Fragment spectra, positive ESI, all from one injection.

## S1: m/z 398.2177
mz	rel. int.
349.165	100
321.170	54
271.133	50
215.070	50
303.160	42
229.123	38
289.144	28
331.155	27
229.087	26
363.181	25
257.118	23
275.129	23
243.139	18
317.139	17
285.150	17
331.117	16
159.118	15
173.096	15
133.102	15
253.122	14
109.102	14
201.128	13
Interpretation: C20H32NO7+; most likely C20H28O7 as [M+NH4]+. No structure assigned. Retention time: 5.0 min.
Fragment ions: 109.102 C8H13+; 133.102 C10H13+; 159.118 C12H15+; 173.096 C12H13O+; 201.128 C14H17O+; 215.070 C13H11O3+; 253.122 C17H17O2+; 271.133 C17H19O3+; 285.150 C18H21O3+; 289.144 C17H21O4+; 303.160 C18H23O4+ loss of C2H9NO3; 317.139 C18H21O5+ loss of C2H11NO2; 321.170 C18H25O5+ loss of C2H7NO2; 331.155 C19H23O5+ loss of CH9NO2; 349.165 C19H25O6+ loss of CH7NO; 363.181 C20H27O6+ loss of H2O + NH3

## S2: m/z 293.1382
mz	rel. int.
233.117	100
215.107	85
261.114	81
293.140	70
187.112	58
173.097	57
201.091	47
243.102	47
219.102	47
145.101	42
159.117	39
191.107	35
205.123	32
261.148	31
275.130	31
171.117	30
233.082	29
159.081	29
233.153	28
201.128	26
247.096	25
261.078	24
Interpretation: The ion is C16H21O5+. Retention time: 4.8 min.
Fragment ions: 145.101 C11H13+; 159.081 C11H11O+; 159.117 C12H15+; 171.117 C13H15+; 173.097 C12H13O+; 187.112 C13H15O+; 191.107 C12H15O2+; 201.091 C13H13O2+ loss of C3H8O3; 201.128 C14H17O+ loss of C2H4O4; 205.123 C13H17O2+ loss of C3H4O3; 215.107 C14H15O2+ loss of C2H6O3; 219.102 C13H15O3+ loss of C3H6O2; 233.082 C13H13O4+ loss of C3H8O; 233.117 C14H17O3+ loss of C2H4O2; 243.102 C15H15O3+ loss of CH6O2; 261.114 C15H17O4+ loss of CH4O; 275.130 C16H19O4+ loss of H2O; 293.140 C16H21O5+ precursor

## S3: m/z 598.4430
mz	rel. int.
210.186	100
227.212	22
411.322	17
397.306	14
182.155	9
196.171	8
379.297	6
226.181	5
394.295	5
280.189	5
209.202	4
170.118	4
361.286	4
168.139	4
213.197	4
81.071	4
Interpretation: Unknown. Retention time: 5.0 min.

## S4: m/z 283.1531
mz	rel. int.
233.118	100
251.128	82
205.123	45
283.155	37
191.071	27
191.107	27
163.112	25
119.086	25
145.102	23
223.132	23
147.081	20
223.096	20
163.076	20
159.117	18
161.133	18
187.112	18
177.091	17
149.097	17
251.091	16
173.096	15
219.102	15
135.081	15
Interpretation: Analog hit: a known compound | COC(=O)C1=CC(O)C23OOC1CC2(C)CCC3C(C)C | [M+H]+ | delta -14.0157 | -CH2. Formula C15H22O5, [M+H]+. The link is tentative. Retention time: 4.6 min.
Fragment ions: 119.086 C9H11+; 135.081 C9H11O+; 145.102 C11H13+; 147.081 C10H11O+; 159.117 C12H15+; 161.133 C12H17+; 163.076 C10H11O2+; 163.112 C11H15O+; 173.096 C12H13O+; 187.112 C13H15O+ loss of C2H8O4; 191.107 C12H15O2+ loss of C3H8O3; 205.123 C13H17O2+ loss of C2H6O3; 233.118 C14H17O3+ loss of CH6O2; 251.128 C14H19O4+ loss of CH4O; 283.155 C15H23O5+ precursor

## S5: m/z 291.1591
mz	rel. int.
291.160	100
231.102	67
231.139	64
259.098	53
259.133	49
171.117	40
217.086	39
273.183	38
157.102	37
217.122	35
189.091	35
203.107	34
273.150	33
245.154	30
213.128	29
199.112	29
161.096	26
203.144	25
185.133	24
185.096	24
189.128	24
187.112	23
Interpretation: The ion is C17H23O4+. Retention time: 4.9 min.
Fragment ions: 157.102 C12H13+; 161.096 C11H13O+; 171.117 C13H15+; 185.096 C13H13O+; 185.133 C14H17+; 187.112 C13H15O+; 189.091 C12H13O2+; 189.128 C13H17O+; 199.112 C14H15O+ loss of C3H8O3; 203.107 C13H15O2+ loss of C4H8O2; 203.144 C14H19O+ loss of C3H4O3; 213.128 C15H17O+ loss of C2H6O3; 217.086 C13H13O3+ loss of C4H10O; 217.122 C14H17O2+ loss of C3H6O2; 231.102 C14H15O3+ loss of C3H8O; 231.139 C15H19O2+ loss of C2H4O2; 245.154 C16H21O2+ loss of CH2O2; 259.133 C16H19O3+ loss of CH4O; 273.150 C17H21O3+ loss of H2O; 291.160 C17H23O4+ precursor

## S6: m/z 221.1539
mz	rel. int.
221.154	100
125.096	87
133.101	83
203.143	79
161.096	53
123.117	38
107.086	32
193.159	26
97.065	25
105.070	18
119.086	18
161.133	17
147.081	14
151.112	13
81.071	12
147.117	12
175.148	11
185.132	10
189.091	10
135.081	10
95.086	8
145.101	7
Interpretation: The ion is C14H21O2+. Retention time: 4.9 min.
Fragment ions: 81.071 C6H9+; 95.086 C7H11+; 97.065 C6H9O+; 105.070 C8H9+; 107.086 C8H11+; 119.086 C9H11+; 123.117 C9H15+ loss of C5H6O2; 125.096 C8H13O+ loss of C6H8O; 133.101 C10H13+ loss of C4H8O2; 135.081 C9H11O+ loss of C5H10O; 145.101 C11H13+ loss of C3H8O2; 147.081 C10H11O+ loss of C4H10O; 147.117 C11H15+ loss of C3H6O2; 151.112 C10H15O+ loss of C4H6O; 161.096 C11H13O+ loss of C3H8O; 161.133 C12H17+ loss of C2H4O2; 175.148 C13H19+ loss of CH2O2; 185.132 C14H17+ loss of 2 H2O; 193.159 C13H21O+ loss of CO; 203.143 C14H19O+ loss of H2O; 221.154 C14H21O2+ precursor

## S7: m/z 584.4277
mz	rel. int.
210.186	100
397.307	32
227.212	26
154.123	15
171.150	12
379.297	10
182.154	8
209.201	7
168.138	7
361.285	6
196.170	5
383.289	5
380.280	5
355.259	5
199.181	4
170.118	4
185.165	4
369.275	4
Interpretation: Unassigned. Retention time: 4.6 min.

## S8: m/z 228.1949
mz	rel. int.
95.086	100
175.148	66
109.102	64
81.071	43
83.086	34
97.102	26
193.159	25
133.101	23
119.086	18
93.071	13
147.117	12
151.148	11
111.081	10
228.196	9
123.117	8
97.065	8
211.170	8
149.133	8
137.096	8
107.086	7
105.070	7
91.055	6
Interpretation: The ion is C13H26NO2+. Class: Fatty Acyls. Retention time: 4.6 min.
Fragment ions: 81.071 C6H9+; 83.086 C6H11+; 91.055 C7H7+; 93.071 C7H9+; 95.086 C7H11+; 97.065 C6H9O+; 97.102 C7H13+; 105.070 C8H9+; 107.086 C8H11+; 109.102 C8H13+; 111.081 C7H11O+; 119.086 C9H11+; 123.117 C9H15+; 133.101 C10H13+ loss of C3H13NO2; 147.117 C11H15+ loss of C2H11NO2; 149.133 C11H17+ loss of C2H9NO2; 151.148 C11H19+ loss of C2H7NO2; 175.148 C13H19+ loss of 2 H2O + NH3; 193.159 C13H21O+ loss of H2O + NH3; 211.170 C13H23O2+ loss of NH3; 228.196 C13H26NO2+ precursor

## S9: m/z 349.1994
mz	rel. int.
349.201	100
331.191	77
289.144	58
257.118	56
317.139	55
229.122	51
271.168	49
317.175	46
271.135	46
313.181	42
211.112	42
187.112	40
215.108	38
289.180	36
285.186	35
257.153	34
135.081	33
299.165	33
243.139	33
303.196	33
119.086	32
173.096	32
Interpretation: The ion is C20H29O5+. Retention time: 4.9 min.
Fragment ions: 119.086 C9H11+; 135.081 C9H11O+; 173.096 C12H13O+; 187.112 C13H15O+; 215.108 C14H15O2+; 229.122 C15H17O2+; 243.139 C16H19O2+; 257.153 C17H21O2+ loss of C3H8O3; 271.135 C17H19O3+ loss of C3H10O2; 285.186 C19H25O2+ loss of CH2O2 + H2O; 289.144 C17H21O4+ loss of C3H8O; 289.180 C18H25O3+ loss of C2H4O2; 299.165 C19H23O3+ loss of CH6O2; 303.196 C19H27O3+ loss of CH2O2; 313.181 C20H25O3+ loss of 2 H2O; 317.175 C19H25O4+ loss of CH4O; 331.191 C20H27O4+ loss of H2O; 349.201 C20H29O5+ precursor

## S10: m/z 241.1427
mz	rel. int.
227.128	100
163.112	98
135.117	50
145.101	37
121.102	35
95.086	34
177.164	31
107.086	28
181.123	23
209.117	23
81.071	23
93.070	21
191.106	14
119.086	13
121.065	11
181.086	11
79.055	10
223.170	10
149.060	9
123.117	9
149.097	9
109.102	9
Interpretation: C13H21O4+; most likely C13H20O4 as [M+H]+. No structure assigned. Retention time: 4.9 min.
Fragment ions: 79.055 C6H7+; 81.071 C6H9+; 93.070 C7H9+; 95.086 C7H11+; 107.086 C8H11+; 109.102 C8H13+; 119.086 C9H11+; 121.065 C8H9O+; 121.102 C9H13+; 123.117 C9H15+; 135.117 C10H15+; 145.101 C11H13+ loss of C2H8O4; 149.097 C10H13O+ loss of C3H8O3; 163.112 C11H15O+ loss of C2H6O3; 181.086 C10H13O3+ loss of C3H8O; 181.123 C11H17O2+ loss of C2H4O2; 191.106 C12H15O2+ loss of CH6O2; 209.117 C12H17O3+ loss of CH4O; 227.128 C12H19O4+ loss of CH2

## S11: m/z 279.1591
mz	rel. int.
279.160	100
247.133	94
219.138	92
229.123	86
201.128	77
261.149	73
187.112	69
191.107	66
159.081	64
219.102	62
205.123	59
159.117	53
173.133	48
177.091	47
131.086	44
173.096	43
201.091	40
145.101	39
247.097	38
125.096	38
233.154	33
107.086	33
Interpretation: The ion is C16H23O4+. Retention time: 4.8 min.
Fragment ions: 107.086 C8H11+; 125.096 C8H13O+; 131.086 C10H11+; 145.101 C11H13+; 159.081 C11H11O+; 159.117 C12H15+; 173.096 C12H13O+; 173.133 C13H17+; 177.091 C11H13O2+; 187.112 C13H15O+ loss of C3H8O3; 191.107 C12H15O2+ loss of C4H8O2; 201.091 C13H13O2+ loss of C3H10O2; 201.128 C14H17O+ loss of C2H6O3; 205.123 C13H17O2+ loss of C3H6O2; 219.102 C13H15O3+ loss of C3H8O; 219.138 C14H19O2+ loss of C2H4O2; 229.123 C15H17O2+ loss of CH6O2; 233.154 C15H21O2+ loss of CH2O2; 247.133 C15H19O3+ loss of CH4O; 261.149 C16H21O3+ loss of H2O; 279.160 C16H23O4+ precursor

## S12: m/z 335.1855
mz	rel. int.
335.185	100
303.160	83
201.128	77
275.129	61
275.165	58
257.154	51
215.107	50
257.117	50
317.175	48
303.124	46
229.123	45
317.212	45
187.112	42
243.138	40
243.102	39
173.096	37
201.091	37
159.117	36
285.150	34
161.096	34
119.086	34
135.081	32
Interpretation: The ion is C19H27O5+. Retention time: 4.8 min.
Fragment ions: 119.086 C9H11+; 135.081 C9H11O+; 159.117 C12H15+; 161.096 C11H13O+; 173.096 C12H13O+; 187.112 C13H15O+; 201.091 C13H13O2+; 201.128 C14H17O+; 215.107 C14H15O2+; 229.123 C15H17O2+; 243.138 C16H19O2+ loss of C3H8O3; 257.117 C16H17O3+ loss of C3H10O2; 257.154 C17H21O2+ loss of C2H6O3; 275.129 C16H19O4+ loss of C3H8O; 275.165 C17H23O3+ loss of C2H4O2; 285.150 C18H21O3+ loss of CH6O2; 303.160 C18H23O4+ loss of CH4O; 317.175 C19H25O4+ loss of H2O; 335.185 C19H27O5+ precursor

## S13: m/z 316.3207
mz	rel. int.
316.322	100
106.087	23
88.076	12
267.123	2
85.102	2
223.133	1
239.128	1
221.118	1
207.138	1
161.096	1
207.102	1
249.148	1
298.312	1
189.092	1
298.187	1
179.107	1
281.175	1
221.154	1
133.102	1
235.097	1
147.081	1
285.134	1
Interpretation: The ion is C19H42NO2+. Retention time: 4.8 min.
Fragment ions: 85.102 C6H13+; 298.312 C19H40NO+ loss of H2O; 316.322 C19H42NO2+ precursor

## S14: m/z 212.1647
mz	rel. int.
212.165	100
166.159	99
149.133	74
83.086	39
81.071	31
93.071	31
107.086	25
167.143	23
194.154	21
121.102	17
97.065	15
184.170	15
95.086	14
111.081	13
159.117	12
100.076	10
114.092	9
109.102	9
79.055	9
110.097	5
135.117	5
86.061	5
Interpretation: The ion is C12H22NO2+. Retention time: 4.7 min.
Fragment ions: 79.055 C6H7+; 81.071 C6H9+; 83.086 C6H11+; 86.061 C4H8NO+; 93.071 C7H9+; 95.086 C7H11+; 97.065 C6H9O+; 100.076 C5H10NO+; 107.086 C8H11+; 109.102 C8H13+; 110.097 C7H12N+; 111.081 C7H11O+; 114.092 C6H12NO+ loss of C6H10O; 121.102 C9H13+ loss of C3H9NO2; 135.117 C10H15+ loss of C2H7NO2; 149.133 C11H17+ loss of CH5NO2; 159.117 C12H15+ loss of 2 H2O + NH3; 166.159 C11H20N+ loss of CH2O2; 167.143 C11H19O+ loss of CH3NO; 184.170 C11H22NO+ loss of CO; 194.154 C12H20NO+ loss of H2O; 212.165 C12H22NO2+ precursor

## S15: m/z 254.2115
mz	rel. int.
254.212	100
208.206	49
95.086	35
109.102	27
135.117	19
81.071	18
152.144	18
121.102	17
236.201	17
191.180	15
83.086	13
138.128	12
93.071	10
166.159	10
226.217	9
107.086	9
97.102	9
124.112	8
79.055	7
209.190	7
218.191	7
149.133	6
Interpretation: The ion is C15H28NO2+. Retention time: 4.8 min.
Fragment ions: 79.055 C6H7+; 81.071 C6H9+; 83.086 C6H11+; 93.071 C7H9+; 95.086 C7H11+; 97.102 C7H13+; 107.086 C8H11+; 109.102 C8H13+; 121.102 C9H13+; 124.112 C8H14N+; 135.117 C10H15+; 138.128 C9H16N+; 149.133 C11H17+; 152.144 C10H18N+; 166.159 C11H20N+ loss of C4H8O2; 191.180 C14H23+ loss of CH5NO2; 208.206 C14H26N+ loss of CH2O2; 209.190 C14H25O+ loss of CH3NO; 218.191 C15H24N+ loss of 2 H2O; 226.217 C14H28NO+ loss of CO; 236.201 C15H26NO+ loss of H2O; 254.212 C15H28NO2+ precursor

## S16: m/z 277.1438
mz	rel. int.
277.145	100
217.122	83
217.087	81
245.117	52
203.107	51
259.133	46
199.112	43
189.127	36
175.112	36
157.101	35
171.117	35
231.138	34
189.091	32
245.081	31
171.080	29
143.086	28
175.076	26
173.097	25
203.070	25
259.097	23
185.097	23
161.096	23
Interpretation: The ion is C16H21O4+. Retention time: 4.6 min.
Fragment ions: 143.086 C11H11+; 157.101 C12H13+; 161.096 C11H13O+; 171.080 C12H11O+; 171.117 C13H15+; 173.097 C12H13O+; 175.076 C11H11O2+; 175.112 C12H15O+; 185.097 C13H13O+ loss of C3H8O3; 189.091 C12H13O2+ loss of C4H8O2; 189.127 C13H17O+ loss of C3H4O3; 199.112 C14H15O+ loss of C2H6O3; 203.070 C12H11O3+ loss of C4H10O; 203.107 C13H15O2+ loss of C3H6O2; 217.087 C13H13O3+ loss of C3H8O; 217.122 C14H17O2+ loss of C2H4O2; 231.138 C15H19O2+ loss of CH2O2; 245.117 C15H17O3+ loss of CH4O; 259.133 C16H19O3+ loss of H2O; 277.145 C16H21O4+ precursor

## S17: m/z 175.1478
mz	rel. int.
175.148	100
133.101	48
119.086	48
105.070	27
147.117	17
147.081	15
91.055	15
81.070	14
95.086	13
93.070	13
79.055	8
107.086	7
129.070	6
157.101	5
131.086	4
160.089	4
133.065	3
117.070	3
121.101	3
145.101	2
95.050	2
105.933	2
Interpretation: The ion is C13H19+. May be an in-source fragment. Retention time: 4.7 min.
Fragment ions: 79.055 C6H7+ loss of C7H12; 81.070 C6H9+ loss of C7H10; 91.055 C7H7+ loss of C6H12; 93.070 C7H9+ loss of C6H10; 95.086 C7H11+ loss of C6H8; 105.070 C8H9+ loss of C5H10; 107.086 C8H11+ loss of C5H8; 117.070 C9H9+ loss of C4H10; 119.086 C9H11+ loss of C4H8; 121.101 C9H13+ loss of C4H6; 131.086 C10H11+ loss of C3H8; 133.101 C10H13+ loss of C3H6; 145.101 C11H13+ loss of C2H6; 147.117 C11H15+ loss of C2H4; 175.148 C13H19+ precursor

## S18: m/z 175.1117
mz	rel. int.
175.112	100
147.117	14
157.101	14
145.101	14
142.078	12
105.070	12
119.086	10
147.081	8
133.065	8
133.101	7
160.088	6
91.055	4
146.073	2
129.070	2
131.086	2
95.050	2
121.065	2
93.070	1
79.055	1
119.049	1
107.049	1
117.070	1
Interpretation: The ion is C12H15O+. Retention time: 4.8 min.
Fragment ions: 79.055 C6H7+ loss of C6H8O; 91.055 C7H7+ loss of C5H8O; 93.070 C7H9+ loss of C5H6O; 95.050 C6H7O+ loss of C6H8; 105.070 C8H9+ loss of C4H6O; 107.049 C7H7O+ loss of C5H8; 117.070 C9H9+ loss of C3H6O; 119.049 C8H7O+ loss of C4H8; 119.086 C9H11+ loss of C3H4O; 121.065 C8H9O+ loss of C4H6; 129.070 C10H9+ loss of C2H6O; 131.086 C10H11+ loss of C2H4O; 133.065 C9H9O+ loss of C3H6; 133.101 C10H13+ loss of C2H2O; 142.078 C11H10+•; 145.101 C11H13+ loss of CH2O; 146.073 C10H10O+•; 147.081 C10H11O+ loss of C2H4; 147.117 C11H15+ loss of CO; 157.101 C12H13+ loss of H2O; 160.088 C11H12O+•; 175.112 C12H15O+ precursor

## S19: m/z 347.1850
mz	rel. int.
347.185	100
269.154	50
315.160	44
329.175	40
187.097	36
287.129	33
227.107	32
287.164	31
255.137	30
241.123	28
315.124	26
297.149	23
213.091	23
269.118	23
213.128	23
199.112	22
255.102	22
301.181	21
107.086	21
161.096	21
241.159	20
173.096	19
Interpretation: The ion is C20H27O5+. Retention time: 4.8 min.
Fragment ions: 107.086 C8H11+; 161.096 C11H13O+; 173.096 C12H13O+; 187.097 C9H15O4+; 199.112 C14H15O+; 213.091 C14H13O2+; 213.128 C15H17O+; 227.107 C15H15O2+; 241.123 C16H17O2+; 241.159 C17H21O+; 269.118 C17H17O3+ loss of C3H10O2; 269.154 C18H21O2+ loss of C2H6O3; 287.129 C17H19O4+ loss of C3H8O; 287.164 C18H23O3+ loss of C2H4O2; 297.149 C19H21O3+ loss of CH6O2; 301.181 C19H25O3+ loss of CH2O2; 315.160 C19H23O4+ loss of CH4O; 329.175 C20H25O4+ loss of H2O; 347.185 C20H27O5+ precursor

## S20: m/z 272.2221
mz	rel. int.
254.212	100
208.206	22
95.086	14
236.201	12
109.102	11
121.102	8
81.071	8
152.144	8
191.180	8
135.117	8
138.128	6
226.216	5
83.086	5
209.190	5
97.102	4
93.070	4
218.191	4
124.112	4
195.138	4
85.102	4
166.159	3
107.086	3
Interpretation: C15H30NO3+; most likely C15H29NO3 as [M+H]+. No structure assigned. Retention time: 4.8 min.
Fragment ions: 81.071 C6H9+; 83.086 C6H11+; 93.070 C7H9+; 95.086 C7H11+; 97.102 C7H13+; 109.102 C8H13+; 121.102 C9H13+; 135.117 C10H15+; 138.128 C9H16N+; 152.144 C10H18N+; 191.180 C14H23+ loss of CH7NO3; 208.206 C14H26N+ loss of CH2O2 + H2O; 209.190 C14H25O+ loss of CH5NO2; 218.191 C15H24N+ loss of 3 H2O; 226.216 C14H28NO+ loss of CH2O2; 236.201 C15H26NO+ loss of 2 H2O; 254.212 C15H28NO2+ loss of H2O
Candidates for C15H29NO3 [M+H]+, with the chance of each: 15-amino-15-oxopentadecanoic acid, NC(=O)CCCCCCCCCCCCCC(=O)O (in silico) (16%); other (84%)

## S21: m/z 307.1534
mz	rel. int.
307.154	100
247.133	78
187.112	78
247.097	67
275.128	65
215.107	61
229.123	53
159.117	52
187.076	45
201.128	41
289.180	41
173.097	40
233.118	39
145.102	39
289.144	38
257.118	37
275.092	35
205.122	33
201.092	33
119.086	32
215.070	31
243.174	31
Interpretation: The ion is C17H23O5+. Retention time: 4.7 min.
Fragment ions: 119.086 C9H11+; 145.102 C11H13+; 159.117 C12H15+; 173.097 C12H13O+; 187.076 C12H11O2+; 187.112 C13H15O+; 201.092 C13H13O2+; 201.128 C14H17O+; 205.122 C13H17O2+; 215.107 C14H15O2+ loss of C3H8O3; 229.123 C15H17O2+ loss of C2H6O3; 233.118 C14H17O3+ loss of C3H6O2; 247.097 C14H15O4+ loss of C3H8O; 247.133 C15H19O3+ loss of C2H4O2; 257.118 C16H17O3+ loss of CH6O2; 275.128 C16H19O4+ loss of CH4O; 289.144 C17H21O4+ loss of H2O; 307.154 C17H23O5+ precursor

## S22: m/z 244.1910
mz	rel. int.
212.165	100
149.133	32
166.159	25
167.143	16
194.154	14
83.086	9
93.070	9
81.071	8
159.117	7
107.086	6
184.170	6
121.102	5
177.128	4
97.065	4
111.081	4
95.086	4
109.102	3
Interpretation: C13H26NO3+; most likely C13H25NO3 as [M+H]+. No structure assigned. Class: Fatty Acyls. Retention time: 4.7 min.
Fragment ions: 81.071 C6H9+; 83.086 C6H11+; 93.070 C7H9+; 95.086 C7H11+; 97.065 C6H9O+; 107.086 C8H11+; 111.081 C7H11O+; 121.102 C9H13+; 149.133 C11H17+ loss of C2H9NO3; 159.117 C12H15+ loss of CH11NO3; 166.159 C11H20N+ loss of C2H6O3; 167.143 C11H19O+ loss of C2H7NO2; 177.128 C12H17O+ loss of CH9NO2; 184.170 C11H22NO+ loss of C2H4O2; 194.154 C12H20NO+ loss of CH6O2; 212.165 C12H22NO2+ loss of CH4O

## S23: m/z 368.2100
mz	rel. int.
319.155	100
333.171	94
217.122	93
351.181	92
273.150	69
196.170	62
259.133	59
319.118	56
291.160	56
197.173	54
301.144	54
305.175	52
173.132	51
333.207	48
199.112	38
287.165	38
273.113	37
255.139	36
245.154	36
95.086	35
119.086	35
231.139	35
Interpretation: The ion is C19H30NO6+. Retention time: 4.8 min.
Fragment ions: 95.086 C7H11+; 119.086 C9H11+; 173.132 C13H17+; 196.170 C12H22NO+; 199.112 C14H15O+; 217.122 C14H17O2+; 231.139 C15H19O2+; 245.154 C16H21O2+; 255.139 C17H19O2+; 259.133 C16H19O3+; 273.113 C16H17O4+ loss of C3H13NO2; 273.150 C17H21O3+ loss of C2H9NO3; 287.165 C18H23O3+ loss of CH7NO3; 291.160 C17H23O4+ loss of C2H7NO2; 301.144 C18H21O4+ loss of CH9NO2; 305.175 C18H25O4+ loss of CH5NO2; 319.155 C18H23O5+ loss of CH7NO; 333.171 C19H25O5+ loss of H2O + NH3; 351.181 C19H27O6+ loss of NH3

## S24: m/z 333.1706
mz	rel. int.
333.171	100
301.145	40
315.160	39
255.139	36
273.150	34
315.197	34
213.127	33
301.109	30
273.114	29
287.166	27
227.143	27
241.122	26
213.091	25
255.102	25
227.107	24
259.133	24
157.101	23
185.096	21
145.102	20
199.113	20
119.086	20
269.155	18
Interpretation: The ion is C19H25O5+. Retention time: 4.6 min.
Fragment ions: 119.086 C9H11+; 145.102 C11H13+; 157.101 C12H13+; 185.096 C13H13O+; 199.113 C14H15O+; 213.091 C14H13O2+; 213.127 C15H17O+; 227.107 C15H15O2+; 227.143 C16H19O+; 241.122 C16H17O2+ loss of C3H8O3; 255.102 C16H15O3+ loss of C3H10O2; 255.139 C17H19O2+ loss of C2H6O3; 259.133 C16H19O3+ loss of C3H6O2; 269.155 C18H21O2+ loss of CH2O2 + H2O; 273.114 C16H17O4+ loss of C3H8O; 273.150 C17H21O3+ loss of C2H4O2; 287.166 C18H23O3+ loss of CH2O2; 301.145 C18H21O4+ loss of CH4O; 315.160 C19H23O4+ loss of H2O; 333.171 C19H25O5+ precursor

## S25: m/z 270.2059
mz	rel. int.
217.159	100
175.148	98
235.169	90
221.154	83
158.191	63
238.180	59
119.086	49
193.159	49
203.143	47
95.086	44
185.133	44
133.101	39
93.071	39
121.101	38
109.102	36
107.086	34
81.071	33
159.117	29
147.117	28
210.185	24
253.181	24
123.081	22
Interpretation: The ion is C15H28NO3+. Retention time: 5.0 min.
Fragment ions: 81.071 C6H9+; 93.071 C7H9+; 95.086 C7H11+; 107.086 C8H11+; 109.102 C8H13+; 119.086 C9H11+; 121.101 C9H13+; 123.081 C8H11O+; 133.101 C10H13+; 147.117 C11H15+; 158.191 C10H24N+; 159.117 C12H15+; 175.148 C13H19+ loss of C2H9NO3; 185.133 C14H17+ loss of CH11NO3; 193.159 C13H21O+ loss of C2H7NO2; 203.143 C14H19O+ loss of CH9NO2; 210.185 C13H24NO+ loss of C2H4O2; 217.159 C15H21O+ loss of 2 H2O + NH3; 221.154 C14H21O2+ loss of CH7NO; 235.169 C15H23O2+ loss of H2O + NH3; 238.180 C14H24NO2+ loss of CH4O; 253.181 C15H25O3+ loss of NH3

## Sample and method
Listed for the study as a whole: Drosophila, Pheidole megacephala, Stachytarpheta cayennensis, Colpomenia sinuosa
Instrument: Q Exactive
Preparation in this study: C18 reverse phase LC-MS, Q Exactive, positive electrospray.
Extract: methanol (100%)
Method: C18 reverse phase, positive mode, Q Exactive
Material: seawater dissolved organic matter
Latitude and longitude as deposited: 21.63 N, 158.04 W
Title: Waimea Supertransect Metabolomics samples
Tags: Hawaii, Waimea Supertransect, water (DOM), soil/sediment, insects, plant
